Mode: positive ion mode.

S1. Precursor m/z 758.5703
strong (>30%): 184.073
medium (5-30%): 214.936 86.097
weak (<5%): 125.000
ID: Fragment formulas: 184.073 C5H15NO4P+, 86.097 C5H12N+. PC 34:2, C42H80NO8P, [M+H]+; phosphatidylcholine by its class-specific fragments. RT = 0.0 min

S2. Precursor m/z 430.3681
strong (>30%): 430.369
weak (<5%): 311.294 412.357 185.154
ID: Composition C28H48NO2+; not identified further. RT = 1.2 min

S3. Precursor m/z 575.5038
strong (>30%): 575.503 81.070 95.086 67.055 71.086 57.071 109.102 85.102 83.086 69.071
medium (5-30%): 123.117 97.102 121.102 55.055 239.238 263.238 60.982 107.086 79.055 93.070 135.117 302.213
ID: Composition C37H67O4+; not identified further. Likely class: Glycerolipids. RT = 0.6 min

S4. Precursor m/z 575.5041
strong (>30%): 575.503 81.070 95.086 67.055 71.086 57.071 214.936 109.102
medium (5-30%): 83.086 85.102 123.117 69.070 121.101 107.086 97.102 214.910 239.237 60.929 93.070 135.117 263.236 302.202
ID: Composition C37H67O4+; not identified further. Likely class: Glycerolipids. RT = 0.0 min

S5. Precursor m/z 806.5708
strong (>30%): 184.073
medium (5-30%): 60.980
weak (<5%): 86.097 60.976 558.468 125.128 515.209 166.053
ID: Main product ions: 558.468 C32H65NO4P+, 184.073 C5H15NO4P+, 86.097 C5H12N+. Level 3: PC 38:6 | C46H80NO8P | [M+H]+. Sum composition; the individual chains are not resolved. RT = 1.0 min

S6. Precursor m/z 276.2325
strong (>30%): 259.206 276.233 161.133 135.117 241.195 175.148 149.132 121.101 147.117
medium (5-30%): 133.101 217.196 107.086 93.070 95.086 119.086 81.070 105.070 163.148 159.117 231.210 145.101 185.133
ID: Peaks explained: 259.206 C18H27O+, 161.133 C12H17+. Composition C18H30NO+; not identified further. RT = 1.5 min

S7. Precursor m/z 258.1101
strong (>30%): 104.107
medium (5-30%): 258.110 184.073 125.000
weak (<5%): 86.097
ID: Neutral formula C8H20NO6P ([M+H]+); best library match Glycero-3-phosphocholine, SMILES C[N+](C)(C)CCOP(=O)([O-])OCC(O)CO. (Lipids and lipid-like molecules / Glycerophospholipids). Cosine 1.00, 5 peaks. RT = 1.1 min

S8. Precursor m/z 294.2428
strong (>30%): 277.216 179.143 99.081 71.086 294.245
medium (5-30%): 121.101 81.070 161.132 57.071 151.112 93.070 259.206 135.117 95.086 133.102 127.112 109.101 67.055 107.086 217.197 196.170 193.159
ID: Composition C18H32NO2+; not identified further. RT = 1.7 min

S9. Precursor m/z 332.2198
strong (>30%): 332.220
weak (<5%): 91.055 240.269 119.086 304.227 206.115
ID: Composition C18H31NNaO3+; not identified further. This ion alone may not settle the call. RT = 1.4 min

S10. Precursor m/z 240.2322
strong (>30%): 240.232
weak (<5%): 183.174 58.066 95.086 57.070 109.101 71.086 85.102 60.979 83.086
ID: Assigned ions: 183.174 C12H23O+, 58.066 C3H8N+. Composition C15H30NO+; not identified further. RT = 0.5 min

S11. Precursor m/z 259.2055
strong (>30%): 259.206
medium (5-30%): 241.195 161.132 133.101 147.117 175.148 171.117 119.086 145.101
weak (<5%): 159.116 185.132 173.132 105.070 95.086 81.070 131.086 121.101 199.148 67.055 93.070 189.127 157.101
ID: Peaks explained: 241.195 C18H25+, 161.132 C12H17+. Composition C18H27O+; not identified further. May be an in-source fragment. Co-elutes with S8, which gives this ion as a fragment: possibly formed in the source. RT = 1.6 min

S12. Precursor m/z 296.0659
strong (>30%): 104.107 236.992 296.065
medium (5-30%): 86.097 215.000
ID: Best structure, with high confidence: Glycero-3-phosphocholine, C[N+](C)(C)CCOP(=O)([O-])OCC(O)CO (C8H20NO6P, [M+K]+). Likely class: Glycerophospholipids. RT = 1.2 min.
Possible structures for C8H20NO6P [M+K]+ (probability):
  Glycero-3-phosphocholine, C[N+](C)(C)CCOP(=O)([O-])OCC(O)CO, p=95%
  other, p=5%

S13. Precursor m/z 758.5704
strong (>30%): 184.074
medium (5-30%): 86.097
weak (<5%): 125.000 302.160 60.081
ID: Assigned ions: 184.074 C5H15NO4P+, 86.097 C5H12N+. PC 34:2, C42H80NO8P, [M+H]+; phosphatidylcholine by its class-specific fragments. RT = 0.8 min

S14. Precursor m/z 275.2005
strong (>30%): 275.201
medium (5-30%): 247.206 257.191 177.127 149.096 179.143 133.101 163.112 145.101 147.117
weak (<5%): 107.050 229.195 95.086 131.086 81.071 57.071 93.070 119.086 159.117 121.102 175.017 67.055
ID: Fragment formulas: 257.191 C18H25O+, 247.206 C17H27O+, 177.127 C12H17O+, 149.096 C10H13O+. Composition C18H27O2+; not identified further. RT = 1.5 min

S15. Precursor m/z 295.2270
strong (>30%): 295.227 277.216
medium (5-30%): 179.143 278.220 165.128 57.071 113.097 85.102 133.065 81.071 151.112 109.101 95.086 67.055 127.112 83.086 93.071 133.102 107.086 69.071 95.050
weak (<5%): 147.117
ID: Main product ions: 277.216 C18H29O2+, 179.143 C12H19O+. Composition C18H31O3+; not identified further. RT = 1.5 min

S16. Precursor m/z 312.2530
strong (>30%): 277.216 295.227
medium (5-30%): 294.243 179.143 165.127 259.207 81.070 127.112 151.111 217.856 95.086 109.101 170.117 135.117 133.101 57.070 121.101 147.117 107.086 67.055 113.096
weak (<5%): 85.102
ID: Composition C18H34NO3+; not identified further. RT = 1.4 min

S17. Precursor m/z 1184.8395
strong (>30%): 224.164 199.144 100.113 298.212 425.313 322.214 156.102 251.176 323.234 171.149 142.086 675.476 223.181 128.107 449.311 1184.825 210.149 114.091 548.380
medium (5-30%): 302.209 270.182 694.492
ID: Composition C62H110N11O11+; not identified further. RT = 0.5 min

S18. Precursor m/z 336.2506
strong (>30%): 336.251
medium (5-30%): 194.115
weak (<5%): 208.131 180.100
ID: Composition C18H35NNaO3+; not identified further. This ion alone may not settle the call. RT = 1.6 min

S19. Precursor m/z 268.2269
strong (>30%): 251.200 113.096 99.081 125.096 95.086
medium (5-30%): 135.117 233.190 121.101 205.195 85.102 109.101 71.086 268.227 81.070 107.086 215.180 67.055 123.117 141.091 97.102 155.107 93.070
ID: Composition C16H30NO2+; not identified further. RT = 1.6 min

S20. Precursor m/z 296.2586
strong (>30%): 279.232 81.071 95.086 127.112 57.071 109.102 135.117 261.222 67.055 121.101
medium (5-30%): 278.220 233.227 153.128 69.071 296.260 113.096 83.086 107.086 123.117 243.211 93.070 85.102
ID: Composition C18H34NO2+; not identified further. RT = 1.5 min

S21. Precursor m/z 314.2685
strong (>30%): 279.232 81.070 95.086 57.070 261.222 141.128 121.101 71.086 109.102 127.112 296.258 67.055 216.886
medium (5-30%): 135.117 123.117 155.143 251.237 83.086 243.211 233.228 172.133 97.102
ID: Main product ions: 279.232 C18H31O2+, 81.070 C6H9+. Composition C18H36NO3+; not identified further. RT = 1.6 min

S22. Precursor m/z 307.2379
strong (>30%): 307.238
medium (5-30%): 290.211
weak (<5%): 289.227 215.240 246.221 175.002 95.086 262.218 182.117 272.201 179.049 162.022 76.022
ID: Assigned ions: 290.211 C18H28NO2+, 289.227 C18H29N2O+, 246.221 C17H28N+. Composition C18H31N2O2+; not identified further. RT = 1.3 min

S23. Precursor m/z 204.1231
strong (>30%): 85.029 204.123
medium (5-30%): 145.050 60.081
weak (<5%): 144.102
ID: Composition C9H18NO4+; not identified further. Likely class: Carboxylic acids and derivatives. RT = 1.1 min

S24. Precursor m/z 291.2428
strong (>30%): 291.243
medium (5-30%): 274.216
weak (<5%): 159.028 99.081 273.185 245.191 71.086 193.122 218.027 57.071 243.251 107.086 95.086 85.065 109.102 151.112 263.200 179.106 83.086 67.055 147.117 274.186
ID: Peaks explained: 274.216 C18H28NO+, 245.191 C17H25O+, 99.081 C6H11O+. C18H31N2O+ fits the precursor and fragments; [M+H]+ of C18H30N2O. Structure not assigned. RT = 1.5 min

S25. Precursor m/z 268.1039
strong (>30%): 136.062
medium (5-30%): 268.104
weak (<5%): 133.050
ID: Best structure, with high confidence: Adenosine, Nc1ncnc2c1ncn2C1OC(CO)C(O)C1O (C10H13N5O4, [M+H]+). Likely class: Purine nucleosides. RT = 1.1 min.
Possible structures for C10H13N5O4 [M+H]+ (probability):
  Adenosine, Nc1ncnc2c1ncn2C1OC(CO)C(O)C1O, p=91%
  other, p=9%

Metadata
Sample origin: Mus musculus
Instrument: Thermo Q Exactive HF-X Orbitrap
Study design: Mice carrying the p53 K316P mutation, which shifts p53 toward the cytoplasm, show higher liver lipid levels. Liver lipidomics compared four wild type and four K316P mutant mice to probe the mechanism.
Sample metadata: strain: C57BL/6J; material: liver; genotype: wild type; method: reversed phase C18 lipidomics, positive/negative switching; extract: water/methanol/MTBE liquid-liquid partition
Study: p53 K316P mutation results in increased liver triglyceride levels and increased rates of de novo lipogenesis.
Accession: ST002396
